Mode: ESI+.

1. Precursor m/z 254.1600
99.044 100 "C5H7O2+"
205.107 24 "C9H17O5+"
237.134 23 "C10H21O6+"
87.044 20 "C4H7O2+"
89.060 11 "C4H9O2+"
131.070 10 "C6H11O3+"
133.086 7 "C6H13O3+"
117.055 6 "C5H9O3+"
ID: The ion is C10H24NO6+. (p = 1.00). Eluted at 3.4 min.

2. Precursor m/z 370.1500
266.139 100 "C14H20NO4+"
234.113 13 "C13H16NO3+"
156.081 12 "C11H10N+"
174.091 11 "C11H12NO+"
335.113 7 "C17H19O7+"
181.050 6 "C9H9O4+"
202.086 6 "C12H12NO2+"
353.121 6
352.140 5 "C17H22NO7+"
317.102 4 "C17H17O6+"
ID: The ion is C17H24NO8+. (p = 0.99). Eluted at 3.5 min.

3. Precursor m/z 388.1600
353.123 100 "C17H21O8+"
335.113 79 "C17H19O7+"
307.118 75 "C16H19O6+"
388.165 55 "precursor"
289.107 49 "C16H17O5+"
371.133 48 "C17H23O9+"
325.128 45 "C16H21O7+"
317.102 38 "C17H17O6+"
261.113 35 "C15H17O4+"
353.087 32
335.150 29
247.097 28 "C14H15O4+"
293.102 26 "C15H17O6+"
307.081 23 "C15H15O7+"
201.091 22 "C13H13O2+"
275.092 21 "C15H15O5+"
219.102 21 "C13H15O3+"
243.101 21
311.113 20 "C15H19O7+"
325.092 19 "C15H17O8+"
317.139 19
215.107 19 "C14H15O2+"
189.091 19 "C12H13O2+"
271.096 19 "C16H15O4+"
233.118 17 "C14H17O3+"
279.122 17 "C15H19O5+"
265.107 17 "C14H17O5+"
233.082 17
245.116 17
177.091 16 "C11H13O2+"
229.086 16 "C14H13O3+"
163.075 16 "C10H11O2+"
231.101 16 "C14H15O3+"
104.071 16
217.086 15
353.160 15
ID: Likely formula C17H22O9 ([M+NH4]+, ion C17H26NO9+). Likely class: Prenol lipids. (p = 0.98). Eluted at 3.5 min.

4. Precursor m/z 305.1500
273.124 100 "C15H17N2O3+"
305.150 79 "precursor"
245.129 13 "C14H17N2O2+"
243.002 7
287.139 6 "C16H19N2O3+"
137.060 5 "C8H9O2+"
131.049 5 "C9H7O+"
ID: The ion is C16H21N2O4+. (p = 0.99). Eluted at 3.5 min.

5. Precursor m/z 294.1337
276.123 100 "C15H18NO4+"
294.133 71 "precursor"
230.118 21 "C14H16NO2+"
248.128 13 "C14H18NO3+"
138.128 7 "C9H16N+"
258.111 5
262.105 4
202.123 4 "C13H16NO+"
ID: Likely formula C15H19NO5 ([M+H]+, ion C15H20NO5+). (p = 0.93). Eluted at 3.5 min.

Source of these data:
Source given for the study: environmental samples
Mass spectrometer: Q Exactive
Setting: coral reef, Moorea
Extract: solid-phase extraction (PPL)
Material: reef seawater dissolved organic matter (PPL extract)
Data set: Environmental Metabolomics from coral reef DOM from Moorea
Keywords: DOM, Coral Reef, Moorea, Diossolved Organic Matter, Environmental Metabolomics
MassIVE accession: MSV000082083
